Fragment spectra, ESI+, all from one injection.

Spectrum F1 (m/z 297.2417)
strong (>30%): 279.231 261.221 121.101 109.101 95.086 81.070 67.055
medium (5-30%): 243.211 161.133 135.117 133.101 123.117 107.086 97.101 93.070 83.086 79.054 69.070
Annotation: Composition C18H33O3+; not identified further. tR 4.4 min.
Peak formulas, by exact mass: 279.231 = C18H31O2+ loss of H2O; 261.221 = C18H29O+ loss of 2 H2O; 243.211 = C18H27+ loss of 3 H2O; 161.133 = C12H17+ loss of C6H16O3; 135.117 = C10H15+ loss of C8H18O3; 133.101 = C10H13+ loss of C8H20O3; 123.117 = C9H15+ loss of C9H18O3; 121.101 = C9H13+ loss of C9H20O3; 109.101 = C8H13+ loss of C10H20O3; 107.086 = C8H11+ loss of C10H22O3; 97.101 = C7H13+; 95.086 = C7H11+; 93.070 = C7H9+; 83.086 = C6H11+; 81.070 = C6H9+; 79.054 = C6H7+; 69.070 = C5H9+; 67.055 = C5H7+

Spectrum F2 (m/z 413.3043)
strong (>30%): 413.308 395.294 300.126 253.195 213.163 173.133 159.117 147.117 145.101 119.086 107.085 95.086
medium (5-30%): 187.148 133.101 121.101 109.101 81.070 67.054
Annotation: Composition C27H41O3+; not identified further. tR 4.6 min.
Peak formulas, by exact mass: 413.308 = C27H41O3+ precursor; 395.294 = C27H39O2+ loss of H2O; 253.195 = C19H25+ loss of C8H16O3; 213.163 = C16H21+; 187.148 = C14H19+; 173.133 = C13H17+; 159.117 = C12H15+; 147.117 = C11H15+; 145.101 = C11H13+; 133.101 = C10H13+; 121.101 = C9H13+; 119.086 = C9H11+; 109.101 = C8H13+; 107.085 = C8H11+; 95.086 = C7H11+; 81.070 = C6H9+; 67.054 = C5H7+

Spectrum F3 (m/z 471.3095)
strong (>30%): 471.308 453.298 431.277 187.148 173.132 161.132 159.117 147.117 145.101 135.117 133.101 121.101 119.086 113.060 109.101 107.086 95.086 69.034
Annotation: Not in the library, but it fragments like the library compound (CC1(C(=O)O)CCC2(C)CCC3(C)C(=C2C1)CC(=O)C1C2(C)CCC(=O)C(C)(C)C2CCC13C) offset by +1.9793 = +O -CH2. That gives C29H42O5 ([M+H]+). The link is tentative. tR 4.5 min.
Peak formulas, by exact mass: 471.308 = C29H43O5+ precursor; 453.298 = C29H41O4+ loss of H2O; 187.148 = C14H19+; 173.132 = C13H17+; 161.132 = C12H17+; 159.117 = C12H15+; 147.117 = C11H15+; 145.101 = C11H13+; 135.117 = C10H15+; 133.101 = C10H13+; 121.101 = C9H13+; 119.086 = C9H11+; 109.101 = C8H13+; 107.086 = C8H11+; 95.086 = C7H11+; 69.034 = C4H5O+

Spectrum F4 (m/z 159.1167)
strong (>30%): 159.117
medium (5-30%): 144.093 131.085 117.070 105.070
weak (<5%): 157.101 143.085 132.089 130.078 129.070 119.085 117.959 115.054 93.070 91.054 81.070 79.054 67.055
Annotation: Composition C12H15+; not identified further. tR 4.5 min.
Peak formulas, by exact mass: 159.117 = C12H15+ precursor; 144.093 = C11H12+•; 143.085 = C11H11+ loss of CH4; 131.085 = C10H11+ loss of C2H4; 130.078 = C10H10+•; 129.070 = C10H9+ loss of C2H6; 119.085 = C9H11+ loss of C3H4; 117.070 = C9H9+ loss of C3H6; 115.054 = C9H7+ loss of C3H8; 105.070 = C8H9+ loss of C4H6; 93.070 = C7H9+ loss of C5H6; 91.054 = C7H7+ loss of C5H8; 81.070 = C6H9+ loss of C6H6; 79.054 = C6H7+ loss of C6H8; 67.055 = C5H7+ loss of C7H8

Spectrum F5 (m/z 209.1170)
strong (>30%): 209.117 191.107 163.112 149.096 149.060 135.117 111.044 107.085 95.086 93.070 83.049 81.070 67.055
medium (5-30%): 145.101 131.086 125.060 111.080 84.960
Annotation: Composition C12H17O3+; not identified further. tR 4.3 min.
Peak formulas, by exact mass: 209.117 = C12H17O3+ precursor; 191.107 = C12H15O2+ loss of H2O; 163.112 = C11H15O+ loss of CH2O2; 149.096 = C10H13O+ loss of C2H4O2; 149.060 = C9H9O2+ loss of C3H8O; 145.101 = C11H13+ loss of CH2O2 + H2O; 135.117 = C10H15+ loss of C2H2O3; 131.086 = C10H11+ loss of C2H6O3; 125.060 = C7H9O2+ loss of C5H8O; 111.080 = C7H11O+ loss of C5H6O2; 111.044 = C6H7O2+ loss of C6H10O; 107.085 = C8H11+ loss of C4H6O3; 95.086 = C7H11+ loss of C5H6O3; 93.070 = C7H9+ loss of C5H8O3; 83.049 = C5H7O+ loss of C7H10O2; 81.070 = C6H9+ loss of C6H8O3; 67.055 = C5H7+ loss of C7H10O3

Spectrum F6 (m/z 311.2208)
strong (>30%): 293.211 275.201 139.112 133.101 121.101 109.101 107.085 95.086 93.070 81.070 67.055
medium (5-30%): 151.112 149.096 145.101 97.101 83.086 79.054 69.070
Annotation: Composition C18H31O4+; not identified further. tR 4.3 min.
Peak formulas, by exact mass: 293.211 = C18H29O3+ loss of H2O; 275.201 = C18H27O2+ loss of 2 H2O; 151.112 = C10H15O+ loss of C8H16O3; 149.096 = C10H13O+ loss of C8H18O3; 145.101 = C11H13+ loss of C7H18O4; 139.112 = C9H15O+ loss of C9H16O3; 133.101 = C10H13+ loss of C8H18O4; 121.101 = C9H13+ loss of C9H18O4; 109.101 = C8H13+; 107.085 = C8H11+; 97.101 = C7H13+; 95.086 = C7H11+; 93.070 = C7H9+; 83.086 = C6H11+; 81.070 = C6H9+; 79.054 = C6H7+; 69.070 = C5H9+; 67.055 = C5H7+

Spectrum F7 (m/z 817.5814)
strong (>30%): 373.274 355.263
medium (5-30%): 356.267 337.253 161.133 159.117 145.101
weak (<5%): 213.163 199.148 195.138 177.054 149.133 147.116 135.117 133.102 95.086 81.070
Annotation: Composition C48H81O10+; not identified further. Class: Steroids and steroid derivatives. tR 4.5 min.
Chance of each structure for C24H40O5 [2M+H]+: Muricholic acid, CC(CCC(=O)O)C1CCC2C3C(O)C(O)C4CC(O)CCC4(C)C3CCC12C: 30%; other: 70%
Peak formulas, by exact mass: 373.274 = C24H37O3+; 355.263 = C24H35O2+; 337.253 = C24H33O+; 161.133 = C12H17+; 159.117 = C12H15+; 147.116 = C11H15+; 145.101 = C11H13+; 95.086 = C7H11+

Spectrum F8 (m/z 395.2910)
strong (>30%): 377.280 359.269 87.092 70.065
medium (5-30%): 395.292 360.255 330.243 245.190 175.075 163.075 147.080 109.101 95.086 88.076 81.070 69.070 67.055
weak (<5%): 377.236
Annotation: Likely formula C22H38N2O4 ([M+H]+, ion C22H39N2O4+). tR 4.5 min.
Peak formulas, by exact mass: 395.292 = C22H39N2O4+ precursor; 377.280 = C22H37N2O3+ loss of H2O; 360.255 = C22H34NO3+ loss of H2O + NH3; 359.269 = C22H35N2O2+ loss of 2 H2O; 330.243 = C21H32NO2+ loss of CH7NO2; 245.190 = C17H25O+ loss of C5H14N2O3; 175.075 = C11H11O2+; 163.075 = C10H11O2+; 147.080 = C10H11O+; 109.101 = C8H13+; 95.086 = C7H11+; 88.076 = C4H10NO+; 87.092 = C4H11N2+; 81.070 = C6H9+; 70.065 = C4H8N+; 69.070 = C5H9+; 67.055 = C5H7+

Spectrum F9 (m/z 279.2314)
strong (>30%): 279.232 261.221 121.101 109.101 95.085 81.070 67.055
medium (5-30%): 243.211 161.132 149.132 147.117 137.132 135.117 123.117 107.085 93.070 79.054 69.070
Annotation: Composition C18H31O2+; not identified further. tR 4.4 min.
Peak formulas, by exact mass: 279.232 = C18H31O2+ precursor; 261.221 = C18H29O+ loss of H2O; 243.211 = C18H27+ loss of 2 H2O; 161.132 = C12H17+ loss of C6H14O2; 149.132 = C11H17+ loss of C7H14O2; 147.117 = C11H15+ loss of C7H16O2; 137.132 = C10H17+ loss of C8H14O2; 135.117 = C10H15+ loss of C8H16O2; 123.117 = C9H15+ loss of C9H16O2; 121.101 = C9H13+ loss of C9H18O2; 109.101 = C8H13+ loss of C10H18O2; 107.085 = C8H11+ loss of C10H20O2; 95.085 = C7H11+ loss of C11H20O2; 93.070 = C7H9+ loss of C11H22O2; 81.070 = C6H9+ loss of C12H22O2; 79.054 = C6H7+; 69.070 = C5H9+; 67.055 = C5H7+

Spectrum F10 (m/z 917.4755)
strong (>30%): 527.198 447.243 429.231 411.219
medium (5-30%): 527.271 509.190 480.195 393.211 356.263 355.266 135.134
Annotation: No annotation. tR 4.3 min.

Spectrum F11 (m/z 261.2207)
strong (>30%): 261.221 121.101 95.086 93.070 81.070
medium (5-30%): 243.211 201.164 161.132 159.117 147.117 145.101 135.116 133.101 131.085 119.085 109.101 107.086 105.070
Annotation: Composition C18H29O+; not identified further. tR 4.4 min.
Peak formulas, by exact mass: 261.221 = C18H29O+ precursor; 243.211 = C18H27+ loss of H2O; 201.164 = C15H21+ loss of C3H8O; 161.132 = C12H17+ loss of C6H12O; 159.117 = C12H15+ loss of C6H14O; 147.117 = C11H15+ loss of C7H14O; 145.101 = C11H13+ loss of C7H16O; 135.116 = C10H15+ loss of C8H14O; 133.101 = C10H13+ loss of C8H16O; 131.085 = C10H11+ loss of C8H18O; 121.101 = C9H13+ loss of C9H16O; 119.085 = C9H11+ loss of C9H18O; 109.101 = C8H13+ loss of C10H16O; 107.086 = C8H11+ loss of C10H18O; 105.070 = C8H9+ loss of C10H20O; 95.086 = C7H11+ loss of C11H18O; 93.070 = C7H9+ loss of C11H20O; 81.070 = C6H9+ loss of C12H20O

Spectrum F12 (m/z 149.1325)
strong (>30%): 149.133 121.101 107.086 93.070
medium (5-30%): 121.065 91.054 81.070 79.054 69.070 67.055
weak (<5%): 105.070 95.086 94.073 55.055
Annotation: Composition C11H17+; not identified further. tR 4.4 min.
Peak formulas, by exact mass: 149.133 = C11H17+ precursor; 121.101 = C9H13+ loss of C2H4; 107.086 = C8H11+ loss of C3H6; 105.070 = C8H9+ loss of C3H8; 95.086 = C7H11+ loss of C4H6; 93.070 = C7H9+ loss of C4H8; 91.054 = C7H7+ loss of C4H10; 81.070 = C6H9+ loss of C5H8; 79.054 = C6H7+ loss of C5H10; 69.070 = C5H9+ loss of C6H8; 67.055 = C5H7+ loss of C6H10; 55.055 = C4H7+ loss of C7H10

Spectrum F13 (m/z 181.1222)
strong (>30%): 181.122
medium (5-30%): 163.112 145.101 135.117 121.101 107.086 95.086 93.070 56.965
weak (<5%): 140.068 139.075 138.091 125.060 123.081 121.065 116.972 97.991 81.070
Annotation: Dihydroactinidiolide, C11H16O2, [M+H]+, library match (level 2). SMILES CC1(C)CCCC2(C)OC(=O)C=C12 Isomers are not excluded. tR 4.4 min.
Peak formulas, by exact mass: 181.122 = C11H17O2+ precursor; 163.112 = C11H15O+ loss of H2O; 145.101 = C11H13+ loss of 2 H2O; 139.075 = C8H11O2+ loss of C3H6; 135.117 = C10H15+ loss of CH2O2; 125.060 = C7H9O2+ loss of C4H8; 123.081 = C8H11O+ loss of C3H6O; 121.101 = C9H13+ loss of C2H4O2; 121.065 = C8H9O+ loss of C3H8O; 107.086 = C8H11+ loss of C3H6O2; 95.086 = C7H11+ loss of C4H6O2; 93.070 = C7H9+ loss of C4H8O2; 81.070 = C6H9+ loss of C5H8O2

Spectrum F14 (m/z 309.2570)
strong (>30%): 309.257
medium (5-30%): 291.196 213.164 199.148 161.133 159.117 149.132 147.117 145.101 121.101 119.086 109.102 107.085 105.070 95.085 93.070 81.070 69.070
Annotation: Composition C23H33+; not identified further. This ion alone may not settle the call. tR 4.5 min.
Peak formulas, by exact mass: 309.257 = C23H33+ precursor; 213.164 = C16H21+ loss of C7H12; 199.148 = C15H19+ loss of C8H14; 161.133 = C12H17+ loss of C11H16; 159.117 = C12H15+ loss of C11H18; 149.132 = C11H17+ loss of C12H16; 147.117 = C11H15+ loss of C12H18; 145.101 = C11H13+ loss of C12H20; 121.101 = C9H13+ loss of C14H20; 119.086 = C9H11+ loss of C14H22; 109.102 = C8H13+; 107.085 = C8H11+; 105.070 = C8H9+; 95.085 = C7H11+; 93.070 = C7H9+; 81.070 = C6H9+; 69.070 = C5H9+

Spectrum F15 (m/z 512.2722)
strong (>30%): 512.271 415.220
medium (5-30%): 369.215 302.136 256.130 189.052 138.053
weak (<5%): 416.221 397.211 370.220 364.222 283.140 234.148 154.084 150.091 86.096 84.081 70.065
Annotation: Likely formula C26H39N3O6 ([M+Na]+, ion C26H39N3NaO6+). tR 4.5 min.
Peak formulas, by exact mass: 512.271 = C26H39N3NaO6+ precursor; 415.220 = C21H32N2NaO5+ loss of C5H7NO; 369.215 = C20H30N2NaO3+ loss of C6H9NO3; 234.148 = C12H21NNaO2+; 189.052 = C9H10NaO3+; 150.091 = C9H12NO+; 138.053 = C5H9NNaO2+; 86.096 = C5H12N+; 70.065 = C4H8N+

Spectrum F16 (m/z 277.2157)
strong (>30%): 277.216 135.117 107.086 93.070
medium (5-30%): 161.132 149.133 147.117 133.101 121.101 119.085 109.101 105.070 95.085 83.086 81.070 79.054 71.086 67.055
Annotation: Composition C18H29O2+; not identified further. tR 4.4 min.
Peak formulas, by exact mass: 277.216 = C18H29O2+ precursor; 161.132 = C12H17+ loss of C6H12O2; 149.133 = C11H17+ loss of C7H12O2; 147.117 = C11H15+ loss of C7H14O2; 135.117 = C10H15+ loss of C8H14O2; 133.101 = C10H13+ loss of C8H16O2; 121.101 = C9H13+ loss of C9H16O2; 119.085 = C9H11+ loss of C9H18O2; 109.101 = C8H13+ loss of C10H16O2; 107.086 = C8H11+ loss of C10H18O2; 105.070 = C8H9+ loss of C10H20O2; 95.085 = C7H11+ loss of C11H18O2; 93.070 = C7H9+ loss of C11H20O2; 83.086 = C6H11+ loss of C12H18O2; 81.070 = C6H9+ loss of C12H20O2; 79.054 = C6H7+ loss of C12H22O2; 71.086 = C5H11+; 67.055 = C5H7+

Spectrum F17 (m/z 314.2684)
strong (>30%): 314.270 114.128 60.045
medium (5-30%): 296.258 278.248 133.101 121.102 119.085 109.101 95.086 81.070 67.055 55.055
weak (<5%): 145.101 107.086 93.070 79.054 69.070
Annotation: Composition C18H36NO3+; not identified further. tR 4.5 min.
Chance of each structure for C18H35NO3 [M+H]+: 12-[5-hydroxy-6-(hydroxymethyl)piperidin-2-yl]dodecan-2-one, CC(=O)CCCCCCCCCCC1CCC(O)C(CO)N1: 6%; Prosopinine, CCC(=O)CCCCCCCCCC1CCC(O)C(CO)N1: 5%; 12-[5-hydroxy-6-(hydroxymethyl)piperidin-2-yl]dodecan-6-one, CCCCCC(=O)CCCCCCC1CCC(O)C(CO)N1: 4%; other: 85%
Peak formulas, by exact mass: 314.270 = C18H36NO3+ precursor; 296.258 = C18H34NO2+ loss of H2O; 278.248 = C18H32NO+ loss of 2 H2O; 145.101 = C11H13+ loss of C7H23NO3; 133.101 = C10H13+ loss of C8H23NO3; 121.102 = C9H13+ loss of C9H23NO3; 119.085 = C9H11+ loss of C9H25NO3; 114.128 = C7H16N+; 109.101 = C8H13+; 107.086 = C8H11+; 95.086 = C7H11+; 81.070 = C6H9+; 79.054 = C6H7+; 69.070 = C5H9+; 67.055 = C5H7+; 60.045 = C2H6NO+; 55.055 = C4H7+

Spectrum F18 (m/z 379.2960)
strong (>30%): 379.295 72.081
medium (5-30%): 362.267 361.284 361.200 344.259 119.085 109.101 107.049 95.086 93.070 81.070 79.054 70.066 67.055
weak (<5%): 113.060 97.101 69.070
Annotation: Likely formula C22H38N2O3 ([M+H]+, ion C22H39N2O3+). tR 4.5 min.
Peak formulas, by exact mass: 379.295 = C22H39N2O3+ precursor; 362.267 = C22H36NO3+ loss of NH3; 361.284 = C22H37N2O2+ loss of H2O; 344.259 = C22H34NO2+ loss of H2O + NH3; 119.085 = C9H11+; 113.060 = C6H9O2+; 109.101 = C8H13+; 107.049 = C7H7O+; 97.101 = C7H13+; 95.086 = C7H11+; 93.070 = C7H9+; 81.070 = C6H9+; 79.054 = C6H7+; 72.081 = C4H10N+; 70.066 = C4H8N+; 69.070 = C5H9+; 67.055 = C5H7+

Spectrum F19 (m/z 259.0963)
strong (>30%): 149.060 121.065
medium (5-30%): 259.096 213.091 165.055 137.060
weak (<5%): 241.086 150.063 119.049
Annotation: [M+H]+ of C15H14O4: O-Desmethylangolensin, CC(C(=O)c1ccc(O)cc1O)c1ccc(O)cc1. tR 4.4 min.
Chance of each structure for C15H14O4 [M+H]+: O-Desmethylangolensin, CC(C(=O)c1ccc(O)cc1O)c1ccc(O)cc1: 97%; other: 3%
Peak formulas, by exact mass: 259.096 = C15H15O4+ precursor; 213.091 = C14H13O2+ loss of CH2O2; 165.055 = C9H9O3+ loss of C6H6O; 149.060 = C9H9O2+ loss of C6H6O2; 137.060 = C8H9O2+ loss of C7H6O2; 121.065 = C8H9O+ loss of C7H6O3; 119.049 = C8H7O+ loss of C7H8O3

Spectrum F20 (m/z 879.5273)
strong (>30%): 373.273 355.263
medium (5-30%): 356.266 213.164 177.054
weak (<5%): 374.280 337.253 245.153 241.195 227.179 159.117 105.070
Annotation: No confident match or formula. tR 4.3 min.

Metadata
Species: Mus musculus
MS platform: Q Exactive
Preparation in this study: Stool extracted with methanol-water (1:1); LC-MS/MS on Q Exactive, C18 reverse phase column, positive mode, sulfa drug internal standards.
This injection: sleep: ad libitum; latitude and longitude as deposited: 42.06 N, 87.67 W; material: stool; treatment: BBS (control); method: C18 reverse phase, positive mode, Q Exactive; extract: methanol-water (1:1); strain: C57BL/6N; time: pre sleep deprivation
Data set: ONR Primary - Stool
MassIVE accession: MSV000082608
